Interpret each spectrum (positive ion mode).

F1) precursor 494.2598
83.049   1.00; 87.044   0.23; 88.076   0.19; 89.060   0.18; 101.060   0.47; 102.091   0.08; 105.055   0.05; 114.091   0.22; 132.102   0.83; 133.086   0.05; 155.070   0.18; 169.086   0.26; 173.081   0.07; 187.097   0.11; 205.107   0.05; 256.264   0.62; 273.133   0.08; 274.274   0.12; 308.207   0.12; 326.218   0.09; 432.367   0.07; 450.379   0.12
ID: The ion is C22H40NO11+. Estimated probability 0.99. RT = 8.5 min.
Assigned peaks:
  326.218 C14H32NO7+
  308.207 C14H30NO6+
  274.274 C16H36NO2+
  273.133 C13H21O6+
  256.264 C16H34NO+
  205.107 C9H17O5+
  187.097 C9H15O4+
  173.081 C8H13O4+
  169.086 C9H13O3+
  155.070 C8H11O3+
  133.086 C6H13O3+
  105.055 C4H9O3+
  101.060 C5H9O2+
  89.060 C4H9O2+
  87.044 C4H7O2+
  83.049 C5H7O+

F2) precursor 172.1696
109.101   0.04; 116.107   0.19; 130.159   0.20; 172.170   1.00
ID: Likely formula C10H21NO ([M+H]+, ion C10H22NO+). Likely class: Carboxylic acids and derivatives. Estimated probability 0.98. RT = 8.5 min.
Assigned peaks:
  172.170 precursor
  130.159 C8H20N+ (loss of C2H2O)
  116.107 C6H14NO+ (loss of C4H8)
  109.101 C8H13+ (loss of C2H9NO)
Chance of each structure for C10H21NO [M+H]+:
  N,N-Dibutylacetamide, CCCCN(CCCC)C(C)=O: 0.17
  something else: 0.83

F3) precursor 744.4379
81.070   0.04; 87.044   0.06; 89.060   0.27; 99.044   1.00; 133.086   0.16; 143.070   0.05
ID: Likely formula C34H62O16 ([M+NH4]+, ion C34H66NO16+). Estimated probability 0.99. RT = 8.6 min.
Assigned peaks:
  143.070 C7H11O3+
  133.086 C6H13O3+
  99.044 C5H7O2+
  89.060 C4H9O2+
  87.044 C4H7O2+
  81.070 C6H9+

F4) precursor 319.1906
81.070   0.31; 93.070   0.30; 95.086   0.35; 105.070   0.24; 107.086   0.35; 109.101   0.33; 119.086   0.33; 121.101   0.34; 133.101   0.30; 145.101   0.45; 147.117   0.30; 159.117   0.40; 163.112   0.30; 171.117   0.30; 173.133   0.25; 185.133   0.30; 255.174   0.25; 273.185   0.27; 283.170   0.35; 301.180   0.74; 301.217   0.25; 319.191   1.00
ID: Level 3: related to the [M+H]+ ion of parthenolide, C=C1C(=O)OC2C1CCC(C)=CCCC1(C)OC21, with +C4H6O (+70.0419 Da). Ion C19H27O4+, neutral C19H26O4. The link is tentative. RT = 8.5 min.
Assigned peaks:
  319.191 precursor
  301.180 C19H25O3+ (loss of H2O)
  283.170 C19H23O2+ (loss of 2 H2O)
  273.185 C18H25O2+ (loss of CH2O2)
  255.174 C18H23O+ (loss of CH2O2 + H2O)
  185.133 C14H17+
  171.117 C13H15+
  163.112 C11H15O+
  159.117 C12H15+
  147.117 C11H15+
  145.101 C11H13+
  133.101 C10H13+
  121.101 C9H13+
  119.086 C9H11+
  109.101 C8H13+
  107.086 C8H11+
  105.070 C8H9+
  95.086 C7H11+
  93.070 C7H9+
  81.070 C6H9+

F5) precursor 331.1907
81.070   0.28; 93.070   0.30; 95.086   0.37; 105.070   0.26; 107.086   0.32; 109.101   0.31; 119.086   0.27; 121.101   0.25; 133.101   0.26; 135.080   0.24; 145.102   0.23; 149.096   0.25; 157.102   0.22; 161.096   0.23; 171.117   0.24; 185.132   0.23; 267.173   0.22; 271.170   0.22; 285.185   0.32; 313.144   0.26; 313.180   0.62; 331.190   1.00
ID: The ion is C20H27O4+. Estimated probability 1.00. RT = 8.5 min.
Assigned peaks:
  331.190 precursor
  313.180 C20H25O3+ (loss of H2O)
  285.185 C19H25O2+ (loss of CH2O2)
  271.170 C18H23O2+ (loss of C2H4O2)
  185.132 C14H17+
  171.117 C13H15+
  161.096 C11H13O+
  157.102 C12H13+
  149.096 C10H13O+
  145.102 C11H13+
  135.080 C9H11O+
  133.101 C10H13+
  121.101 C9H13+
  119.086 C9H11+
  109.101 C8H13+
  107.086 C8H11+
  105.070 C8H9+
  95.086 C7H11+
  93.070 C7H9+
  81.070 C6H9+

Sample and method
Source given for the study: environmental samples
MS platform: Q Exactive
Study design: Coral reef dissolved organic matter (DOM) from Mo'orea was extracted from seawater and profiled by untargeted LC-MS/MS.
Material: seawater DOM (PPL extract)
Method: Q Exactive LC-MS/MS, PPL extract
Setting: coral reef, Mo'orea
Data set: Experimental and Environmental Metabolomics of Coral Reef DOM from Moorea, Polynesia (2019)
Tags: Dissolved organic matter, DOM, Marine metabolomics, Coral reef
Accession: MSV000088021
